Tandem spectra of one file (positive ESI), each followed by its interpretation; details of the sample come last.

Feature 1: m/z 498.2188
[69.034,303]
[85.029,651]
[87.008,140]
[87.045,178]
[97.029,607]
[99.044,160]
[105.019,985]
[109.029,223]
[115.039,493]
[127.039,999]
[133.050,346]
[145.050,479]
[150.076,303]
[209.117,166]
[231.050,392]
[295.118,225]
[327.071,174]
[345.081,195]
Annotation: The ion is C20H36NO13+. Estimated probability 1.00. RT 288 s.
Fragment ions: 231.050 C9H11O7+ | 209.117 C12H17O3+ | 150.076 C5H12NO4+ | 145.050 C6H9O4+ | 133.050 C5H9O4+ | 127.039 C6H7O3+ | 115.039 C5H7O3+ | 109.029 C6H5O2+ | 105.019 C3H5O4+ | 99.044 C5H7O2+ | 97.029 C5H5O2+ | 87.045 C4H7O2+ | 87.008 C3H3O3+ | 85.029 C4H5O2+ | 69.034 C4H5O+

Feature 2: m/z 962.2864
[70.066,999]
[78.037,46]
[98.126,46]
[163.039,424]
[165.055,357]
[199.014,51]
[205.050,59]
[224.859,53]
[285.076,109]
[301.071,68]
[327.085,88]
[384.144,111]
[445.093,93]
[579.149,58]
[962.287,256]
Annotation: No confident match or formula. RT 197 s.

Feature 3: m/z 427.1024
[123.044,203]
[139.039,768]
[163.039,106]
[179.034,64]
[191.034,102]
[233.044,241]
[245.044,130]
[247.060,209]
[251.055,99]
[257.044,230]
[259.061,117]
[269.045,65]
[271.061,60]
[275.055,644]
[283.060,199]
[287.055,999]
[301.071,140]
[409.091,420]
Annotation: Ion C22H19O9+, likely [M+H]+ of C22H18O9; structure open. Estimated probability 0.96. RT 207 s.
Fragment ions: 409.091 C22H17O8+ | 301.071 C16H13O6+ | 287.055 C15H11O6+ | 283.060 C16H11O5+ | 275.055 C14H11O6+ | 271.061 C15H11O5+ | 269.045 C15H9O5+ | 259.061 C14H11O5+ | 257.044 C14H9O5+ | 251.055 C12H11O6+ | 247.060 C13H11O5+ | 245.044 C13H9O5+ | 233.044 C12H9O5+ | 191.034 C10H7O4+ | 179.034 C9H7O4+ | 163.039 C9H7O3+ | 139.039 C7H7O3+ | 123.044 C7H7O2+

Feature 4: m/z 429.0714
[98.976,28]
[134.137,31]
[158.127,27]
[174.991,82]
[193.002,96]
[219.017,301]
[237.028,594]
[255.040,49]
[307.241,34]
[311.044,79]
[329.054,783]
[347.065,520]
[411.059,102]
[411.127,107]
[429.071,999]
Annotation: Formula C16H9FN8O6 ([M+H]+), rings plus double bonds: 16. No structure assigned. RT 138 s.
Fragment ions: 429.071 C16H10FN8O6+ (precursor) | 411.059 C16H8FN8O5+ | 193.002 C5H4FNO6+•

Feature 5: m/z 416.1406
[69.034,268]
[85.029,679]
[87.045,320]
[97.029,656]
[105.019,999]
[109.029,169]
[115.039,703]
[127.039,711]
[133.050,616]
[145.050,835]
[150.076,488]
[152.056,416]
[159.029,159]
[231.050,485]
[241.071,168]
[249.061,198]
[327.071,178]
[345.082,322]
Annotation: The ion is C14H26NO13+. Estimated probability 0.99. RT 137 s.
Fragment ions: 345.082 C14H17O10+ | 327.071 C14H15O9+ | 249.061 C9H13O8+ | 241.071 C11H13O6+ | 159.029 C6H7O5+ | 152.056 C4H10NO5+ | 150.076 C5H12NO4+ | 145.050 C6H9O4+ | 133.050 C5H9O4+ | 127.039 C6H7O3+ | 115.039 C5H7O3+ | 109.029 C6H5O2+ | 105.019 C3H5O4+ | 97.029 C5H5O2+ | 87.045 C4H7O2+ | 85.029 C4H5O2+ | 69.034 C4H5O+

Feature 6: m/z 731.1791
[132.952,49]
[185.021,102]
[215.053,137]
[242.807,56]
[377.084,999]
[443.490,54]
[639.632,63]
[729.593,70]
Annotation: The ion is C32H36NaO18+. Class: Organooxygen compounds. Estimated probability 1.00. RT 196 s.
Fragment ions: 377.084 C16H18NaO9+ | 215.053 C7H12NaO6+ | 185.021 C9H6NaO3+

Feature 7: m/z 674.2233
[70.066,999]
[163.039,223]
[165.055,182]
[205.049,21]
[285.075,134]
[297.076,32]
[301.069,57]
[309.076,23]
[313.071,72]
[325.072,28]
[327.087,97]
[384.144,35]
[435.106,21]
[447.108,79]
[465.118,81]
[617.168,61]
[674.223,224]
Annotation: Unknown. RT 197 s.

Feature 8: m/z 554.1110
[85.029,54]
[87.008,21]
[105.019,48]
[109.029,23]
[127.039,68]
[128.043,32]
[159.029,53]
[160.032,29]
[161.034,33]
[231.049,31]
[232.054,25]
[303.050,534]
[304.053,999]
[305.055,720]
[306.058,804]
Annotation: No annotation. RT 284 s.

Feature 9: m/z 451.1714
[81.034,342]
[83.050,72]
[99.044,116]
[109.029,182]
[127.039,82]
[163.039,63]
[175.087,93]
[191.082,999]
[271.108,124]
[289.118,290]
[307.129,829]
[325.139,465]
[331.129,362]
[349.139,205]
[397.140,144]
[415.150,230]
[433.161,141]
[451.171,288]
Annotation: Best ion formula, uncertain: C21H27N2O9+. Another ion of the same compound would help confirm this. Estimated probability 0.83. RT 267 s.
Fragment ions: 451.171 C21H27N2O9+ (precursor) | 433.161 C21H25N2O8+ | 415.150 C21H23N2O7+ | 397.140 C21H21N2O6+ | 349.139 C17H21N2O6+ | 331.129 C17H19N2O5+ | 325.139 C15H21N2O6+ | 307.129 C15H19N2O5+ | 289.118 C15H17N2O4+ | 271.108 C15H15N2O3+ | 191.082 C10H11N2O2+ | 175.087 C10H11N2O+ | 163.039 C9H7O3+ | 127.039 C6H7O3+ | 109.029 C6H5O2+ | 99.044 C5H7O2+ | 83.050 C5H7O+ | 81.034 C5H5O+

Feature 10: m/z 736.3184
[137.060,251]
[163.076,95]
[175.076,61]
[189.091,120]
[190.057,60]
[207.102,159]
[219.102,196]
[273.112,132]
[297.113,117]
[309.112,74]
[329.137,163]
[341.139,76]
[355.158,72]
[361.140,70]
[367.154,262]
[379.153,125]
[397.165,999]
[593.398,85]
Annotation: Ion C36H50NO15+, likely [M+NH4]+ of C36H46O15; structure open. Estimated probability 0.96. RT 274 s.
Fragment ions: 397.165 C23H25O6+ | 367.154 C22H23O5+ | 341.139 C20H21O5+ | 309.112 C19H17O4+ | 297.113 C18H17O4+ | 273.112 C16H17O4+ | 219.102 C13H15O3+ | 207.102 C12H15O3+ | 189.091 C12H13O2+ | 175.076 C11H11O2+ | 163.076 C10H11O2+ | 137.060 C8H9O2+

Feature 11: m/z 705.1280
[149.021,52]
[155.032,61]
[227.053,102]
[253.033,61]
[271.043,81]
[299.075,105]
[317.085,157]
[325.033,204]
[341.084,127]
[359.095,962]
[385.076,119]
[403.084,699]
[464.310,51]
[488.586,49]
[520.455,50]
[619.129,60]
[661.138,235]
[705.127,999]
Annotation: Ion C29H30NaO19+, likely [M+Na]+ of C29H30O19; structure open. Class: Flavonoids. Estimated probability 0.93. RT 269 s.
Fragment ions: 705.127 C29H30NaO19+ (precursor) | 661.138 C28H30NaO17+ | 403.084 C14H20NaO12+ | 385.076 C16H17O11+ | 359.095 C13H20NaO10+ | 341.084 C13H18NaO9+ | 325.033 C15H10NaO7+ | 317.085 C11H18NaO9+ | 299.075 C11H16NaO8+ | 271.043 C9H12NaO8+ | 253.033 C9H10NaO7+ | 227.053 C8H12NaO6+ | 155.032 C5H8NaO4+ | 149.021 C6H6NaO3+

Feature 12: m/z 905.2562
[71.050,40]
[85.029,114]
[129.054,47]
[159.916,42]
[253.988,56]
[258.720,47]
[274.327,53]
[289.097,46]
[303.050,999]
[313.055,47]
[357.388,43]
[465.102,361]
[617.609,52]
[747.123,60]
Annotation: Ion C38H49O25+, likely [M+H]+ of C38H48O25; structure open. Estimated probability 0.97. RT 199 s.
Fragment ions: 465.102 C21H21O12+ | 303.050 C15H11O7+ | 129.054 C6H9O3+ | 85.029 C4H5O2+ | 71.050 C4H7O+

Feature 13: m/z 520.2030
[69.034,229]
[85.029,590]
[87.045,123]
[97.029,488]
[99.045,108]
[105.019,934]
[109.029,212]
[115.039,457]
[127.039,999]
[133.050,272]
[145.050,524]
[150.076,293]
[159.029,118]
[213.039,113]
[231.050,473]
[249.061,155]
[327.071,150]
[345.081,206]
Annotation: The ion is C22H34NO13+. Estimated probability 0.99. RT 285 s.
Fragment ions: 345.081 C14H17O10+ | 327.071 C14H15O9+ | 249.061 C9H13O8+ | 231.050 C9H11O7+ | 213.039 C9H9O6+ | 159.029 C6H7O5+ | 150.076 C5H12NO4+ | 145.050 C6H9O4+ | 133.050 C5H9O4+ | 127.039 C6H7O3+ | 115.039 C5H7O3+ | 109.029 C6H5O2+ | 105.019 C3H5O4+ | 99.045 C5H7O2+ | 97.029 C5H5O2+ | 87.045 C4H7O2+ | 85.029 C4H5O2+ | 69.034 C4H5O+

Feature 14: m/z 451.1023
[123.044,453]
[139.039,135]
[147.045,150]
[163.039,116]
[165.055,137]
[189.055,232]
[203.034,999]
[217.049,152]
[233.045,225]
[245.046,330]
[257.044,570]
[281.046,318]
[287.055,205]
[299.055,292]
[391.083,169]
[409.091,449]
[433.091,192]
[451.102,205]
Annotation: The ion is C24H19O9+. Estimated probability 1.00. RT 212 s.
Fragment ions: 451.102 C24H19O9+ (precursor) | 391.083 C22H15O7+ | 299.055 C16H11O6+ | 287.055 C15H11O6+ | 281.046 C16H9O5+ | 257.044 C14H9O5+ | 245.046 C13H9O5+ | 233.045 C12H9O5+ | 217.049 C12H9O4+ | 203.034 C11H7O4+ | 189.055 C11H9O3+ | 165.055 C9H9O3+ | 163.039 C9H7O3+ | 147.045 C9H7O2+ | 139.039 C7H7O3+ | 123.044 C7H7O2+

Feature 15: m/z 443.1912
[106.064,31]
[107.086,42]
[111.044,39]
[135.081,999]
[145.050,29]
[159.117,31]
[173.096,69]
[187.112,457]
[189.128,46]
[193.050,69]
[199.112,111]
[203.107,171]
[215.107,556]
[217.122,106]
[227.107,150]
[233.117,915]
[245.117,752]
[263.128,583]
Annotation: Ion C21H31O10+, likely [M+H]+ of C21H30O10; structure open. Class: Prenol lipids. Estimated probability 0.97. RT 264 s.
Structure candidates for C21H30O10 [M+H]+, most likely first: CC(C=CC1(O)C(C)=CC(=O)CC1(C)COC1OC(CO)C(O)C(O)C1O)=CC(=O)O (0.08) | CC(C=CC1(O)C(COC2OC(CO)C(O)C(O)C2O)=CC(=O)CC1(C)C)=CC(=O)O (0.05) | none of these (0.87)
Fragment ions: 263.128 C15H19O4+ | 245.117 C15H17O3+ | 233.117 C14H17O3+ | 227.107 C15H15O2+ | 217.122 C14H17O2+ | 215.107 C14H15O2+ | 203.107 C13H15O2+ | 199.112 C14H15O+ | 193.050 C10H9O4+ | 189.128 C13H17O+ | 187.112 C13H15O+ | 173.096 C12H13O+ | 135.081 C9H11O+ | 107.086 C8H11+

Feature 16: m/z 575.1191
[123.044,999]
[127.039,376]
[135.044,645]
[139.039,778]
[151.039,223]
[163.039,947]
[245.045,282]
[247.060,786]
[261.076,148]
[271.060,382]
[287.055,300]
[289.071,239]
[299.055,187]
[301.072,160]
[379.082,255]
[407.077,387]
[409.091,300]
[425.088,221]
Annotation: Ion C30H23O12+, likely [M+H]+ of C30H22O12; structure open. Class: Flavonoids. Estimated probability 0.96. RT 212 s.
Structure candidates for C30H22O12 [M+H]+, most likely first: O=C1Cc2c(O)cc3c(c2OC1c1ccc(O)c(O)c1)C1c2c(O)cc(O)cc2OC(c2ccc(O)c(O)c2)(O3)C1O (in silico) (0.13) | O=C1Cc2c(O)cc(O)c(C3C(=O)C(c4ccc(O)c(O)c4)Oc4cc(O)cc(O)c43)c2OC1c1ccc(O)c(O)c1 (0.07) | O=C1C(c2ccc(O)c(O)c2)Oc2cc(O)cc(O)c2C1C1C(=O)C(c2ccc(O)c(O)c2)Oc2cc(O)cc(O)c21 (0.06) | none of these (0.74)
Fragment ions: 425.088 C22H17O9+ | 407.077 C22H15O8+ | 379.082 C21H15O7+ | 301.072 C16H13O6+ | 299.055 C16H11O6+ | 289.071 C15H13O6+ | 287.055 C15H11O6+ | 271.060 C15H11O5+ | 261.076 C14H13O5+ | 247.060 C13H11O5+ | 245.045 C13H9O5+ | 163.039 C9H7O3+ | 151.039 C8H7O3+ | 139.039 C7H7O3+ | 135.044 C8H7O2+ | 127.039 C6H7O3+ | 123.044 C7H7O2+

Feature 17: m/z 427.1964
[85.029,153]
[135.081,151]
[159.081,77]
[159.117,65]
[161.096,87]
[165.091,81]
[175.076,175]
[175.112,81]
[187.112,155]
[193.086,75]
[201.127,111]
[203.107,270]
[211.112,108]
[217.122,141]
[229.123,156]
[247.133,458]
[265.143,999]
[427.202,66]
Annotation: Ion C21H31O9+, likely [M+H]+ of C21H30O9; structure open. Estimated probability 0.95. RT 202 s.
Fragment ions: 265.143 C15H21O4+ | 247.133 C15H19O3+ | 229.123 C15H17O2+ | 217.122 C14H17O2+ | 211.112 C15H15O+ | 203.107 C13H15O2+ | 201.127 C14H17O+ | 193.086 C11H13O3+ | 187.112 C13H15O+ | 175.112 C12H15O+ | 175.076 C11H11O2+ | 165.091 C10H13O2+ | 161.096 C11H13O+ | 159.117 C12H15+ | 159.081 C11H11O+ | 135.081 C9H11O+ | 85.029 C4H5O2+

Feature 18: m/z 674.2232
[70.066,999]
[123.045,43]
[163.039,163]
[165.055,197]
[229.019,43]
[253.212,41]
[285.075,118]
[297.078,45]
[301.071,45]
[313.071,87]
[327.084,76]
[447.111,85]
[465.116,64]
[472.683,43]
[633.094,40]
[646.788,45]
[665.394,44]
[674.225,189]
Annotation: Unassigned. RT 199 s.

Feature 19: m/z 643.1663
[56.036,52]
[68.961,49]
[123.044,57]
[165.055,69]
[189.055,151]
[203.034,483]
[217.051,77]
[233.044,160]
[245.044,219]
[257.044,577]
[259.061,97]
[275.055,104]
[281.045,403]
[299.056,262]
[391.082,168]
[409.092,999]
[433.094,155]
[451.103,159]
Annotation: Ion C31H31O15+, likely [M+H]+ of C31H30O15; structure open. Estimated probability 0.91. RT 212 s.
Fragment ions: 451.103 C24H19O9+ | 409.092 C22H17O8+ | 391.082 C22H15O7+ | 299.056 C16H11O6+ | 281.045 C16H9O5+ | 275.055 C14H11O6+ | 259.061 C14H11O5+ | 257.044 C14H9O5+ | 245.044 C13H9O5+ | 233.044 C12H9O5+ | 203.034 C11H7O4+ | 189.055 C11H9O3+ | 165.055 C9H9O3+ | 123.044 C7H7O2+

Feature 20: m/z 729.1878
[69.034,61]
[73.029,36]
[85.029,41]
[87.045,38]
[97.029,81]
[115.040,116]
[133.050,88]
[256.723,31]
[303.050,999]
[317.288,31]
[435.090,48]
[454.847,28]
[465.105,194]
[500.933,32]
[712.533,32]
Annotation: Ion C31H37O20+, likely [M+H]+ of C31H36O20; structure open. Estimated probability 0.98. RT 210 s.
Structure candidates for C31H36O20 [M+H]+, most likely first: O=c1c(OC2OCC(O)C(O)C2OC2OCC(O)C(O)C2O)c(-c2ccc(O)c(O)c2)oc2cc(OC3OC(CO)C(O)C(O)C3O)cc(O)c12 (in silico) (0.14) | Primflaside, O=c1c(OC2OC(CO)C(OC3OC(CO)C(O)C3OC3OCC(O)C(O)C3O)C(O)C2O)c(-c2ccc(O)c(O)c2)oc2cc(O)cc(O)c12 (0.06) | O=c1c(OC2OCC(O)C(O)C2O)c(-c2ccc(O)c(O)c2)oc2cc(OC3OC(CO)C(O)C(O)C3OC3OCC(O)C(O)C3O)cc(O)c12 (0.05) | O=c1c(OC2OC(CO)C(O)C2OC2OC(CO)C(O)C(O)C2OC2OCC(O)C(O)C2O)c(-c2ccc(O)c(O)c2)oc2cc(O)cc(O)c12 (in silico) (0.03) | none of these (0.72)
Fragment ions: 303.050 C15H11O7+ | 133.050 C5H9O4+ | 115.040 C5H7O3+ | 97.029 C5H5O2+ | 85.029 C4H5O2+ | 69.034 C4H5O+

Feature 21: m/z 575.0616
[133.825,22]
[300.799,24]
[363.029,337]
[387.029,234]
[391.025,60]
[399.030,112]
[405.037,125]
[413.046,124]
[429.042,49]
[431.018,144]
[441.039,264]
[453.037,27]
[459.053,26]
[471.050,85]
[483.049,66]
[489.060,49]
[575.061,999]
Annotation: Not annotated. RT 198 s.

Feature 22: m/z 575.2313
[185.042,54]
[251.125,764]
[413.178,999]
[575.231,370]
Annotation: Ion C24H40NaO14+, likely [M+Na]+ of C24H40O14; structure open. Class: Fatty Acyls. Estimated probability 0.98. RT 282 s.
Fragment ions: 575.231 C24H40NaO14+ (precursor) | 413.178 C18H30NaO9+ | 251.125 C12H20NaO4+ | 185.042 C6H10NaO5+

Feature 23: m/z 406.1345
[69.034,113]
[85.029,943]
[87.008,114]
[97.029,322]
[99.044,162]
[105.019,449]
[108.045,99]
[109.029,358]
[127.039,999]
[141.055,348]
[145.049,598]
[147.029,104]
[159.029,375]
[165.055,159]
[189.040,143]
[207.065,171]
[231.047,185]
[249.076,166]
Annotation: Ion C16H24NO11+, likely [M+NH4]+ of C16H20O11; structure open. Estimated probability 0.99. RT 203 s.
Structure candidates for C16H20O11 [M+NH4]+, most likely first: COc1cc(OC2OC(COC(=O)CC(=O)O)C(O)C(O)C2O)ccc1O (in silico) (0.13) | none of these (0.87)
Fragment ions: 249.076 C13H13O5+ | 207.065 C11H11O4+ | 189.040 C7H9O6+ | 165.055 C9H9O3+ | 159.029 C6H7O5+ | 147.029 C5H7O5+ | 145.049 C6H9O4+ | 141.055 C7H9O3+ | 127.039 C6H7O3+ | 109.029 C6H5O2+ | 105.019 C3H5O4+ | 99.044 C5H7O2+ | 97.029 C5H5O2+ | 87.008 C3H3O3+ | 85.029 C4H5O2+ | 69.034 C4H5O+

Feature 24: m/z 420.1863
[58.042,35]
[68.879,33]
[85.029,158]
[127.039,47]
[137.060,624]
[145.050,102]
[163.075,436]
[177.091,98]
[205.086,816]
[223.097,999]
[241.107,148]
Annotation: Ion C18H30NO10+, likely [M+NH4]+ of C18H26O10; structure open. Estimated probability 1.00. RT 205 s.
Fragment ions: 241.107 C12H17O5+ | 223.097 C12H15O4+ | 205.086 C12H13O3+ | 177.091 C11H13O2+ | 163.075 C10H11O2+ | 145.050 C6H9O4+ | 137.060 C8H9O2+ | 127.039 C6H7O3+ | 85.029 C4H5O2+

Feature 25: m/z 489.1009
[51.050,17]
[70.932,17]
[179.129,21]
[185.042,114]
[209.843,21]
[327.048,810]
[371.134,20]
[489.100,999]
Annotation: The ion is C21H22NaO12+. Estimated probability 0.95. RT 217 s.
Fragment ions: 489.100 C21H22NaO12+ (precursor) | 327.048 C15H12NaO7+ | 185.042 C6H10NaO5+

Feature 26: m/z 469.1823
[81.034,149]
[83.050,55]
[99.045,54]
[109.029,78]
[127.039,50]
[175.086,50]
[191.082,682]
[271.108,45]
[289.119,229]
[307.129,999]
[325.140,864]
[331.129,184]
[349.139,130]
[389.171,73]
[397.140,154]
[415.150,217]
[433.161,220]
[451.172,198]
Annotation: Best ion formula, uncertain: C21H29N2O10+. Estimated probability 0.85. RT 266 s.
Fragment ions: 451.172 C21H27N2O9+ | 433.161 C21H25N2O8+ | 415.150 C21H23N2O7+ | 397.140 C21H21N2O6+ | 389.171 C20H25N2O6+ | 349.139 C17H21N2O6+ | 331.129 C17H19N2O5+ | 325.140 C15H21N2O6+ | 307.129 C15H19N2O5+ | 289.119 C15H17N2O4+ | 271.108 C15H15N2O3+ | 191.082 C10H11N2O2+ | 175.086 C10H11N2O+ | 127.039 C6H7O3+ | 109.029 C6H5O2+ | 99.045 C5H7O2+ | 83.050 C5H7O+ | 81.034 C5H5O+

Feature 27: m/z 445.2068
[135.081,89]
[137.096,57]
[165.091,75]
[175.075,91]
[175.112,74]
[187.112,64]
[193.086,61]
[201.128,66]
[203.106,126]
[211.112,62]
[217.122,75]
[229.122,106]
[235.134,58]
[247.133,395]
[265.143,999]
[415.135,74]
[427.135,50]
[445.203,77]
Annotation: Ion C21H33O10+, likely [M+H]+ of C21H32O10; structure open. Estimated probability 0.94. RT 203 s.
Structure candidates for C21H32O10 [M+H]+, most likely first: dihydrophaseic acid 4-O-glucoside, CC(C=CC1(O)C2(C)COC1(C)CC(OC1OC(CO)C(O)C(O)C1O)C2)=CC(=O)O (0.45) | CC1C2(OC3OC(CO)C(O)C(O)C3O)CC34CC(=O)OC3(CC(O)C4C)C1(C)CO2 (0.05) | none of these (0.50)
Fragment ions: 445.203 C21H33O10+ (precursor) | 265.143 C15H21O4+ | 247.133 C15H19O3+ | 235.134 C14H19O3+ | 229.122 C15H17O2+ | 217.122 C14H17O2+ | 211.112 C15H15O+ | 203.106 C13H15O2+ | 201.128 C14H17O+ | 193.086 C11H13O3+ | 187.112 C13H15O+ | 175.112 C12H15O+ | 175.075 C11H11O2+ | 165.091 C10H13O2+ | 137.096 C9H13O+ | 135.081 C9H11O+

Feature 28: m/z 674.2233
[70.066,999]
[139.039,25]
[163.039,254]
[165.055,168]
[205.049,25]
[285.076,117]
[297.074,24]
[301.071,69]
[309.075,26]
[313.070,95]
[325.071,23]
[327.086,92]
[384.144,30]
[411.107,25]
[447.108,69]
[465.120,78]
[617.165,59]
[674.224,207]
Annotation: Unassigned. RT 196 s.

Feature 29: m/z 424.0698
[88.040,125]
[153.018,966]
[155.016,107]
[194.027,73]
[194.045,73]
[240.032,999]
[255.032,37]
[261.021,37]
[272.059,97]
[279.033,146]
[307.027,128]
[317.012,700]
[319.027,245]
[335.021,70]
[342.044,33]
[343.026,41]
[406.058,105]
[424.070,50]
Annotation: Ion C18H18NO9S+, likely [M+H]+ of C18H17NO9S; structure open. Estimated probability 0.96. RT 242 s.
Structure candidates for C18H17NO9S [M+H]+, most likely first: NC(CSc1c(C2Oc3cc(O)cc(O)c3C(=O)C2O)ccc(O)c1O)C(=O)O (in silico) (0.11) | NC(CSc1cc(C2Oc3cc(O)cc(O)c3C(=O)C2O)cc(O)c1O)C(=O)O (in silico) (0.03) | none of these (0.86)
Fragment ions: 424.070 C18H18NO9S+ (precursor) | 319.027 C15H11O6S+ | 317.012 C15H9O6S+ | 307.027 C14H11O6S+ | 279.033 C13H11O5S+ | 272.059 C11H14NO5S+ | 240.032 C10H10NO4S+ | 194.045 C9H8NO4+ | 194.027 C9H8NO2S+ | 155.016 C7H7O2S+ | 153.018 C7H5O4+ | 88.040 C3H6NO2+

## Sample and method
Organism or sample type: Ficus benghalensis
Acquired on: Orbitrap Fusion
Sample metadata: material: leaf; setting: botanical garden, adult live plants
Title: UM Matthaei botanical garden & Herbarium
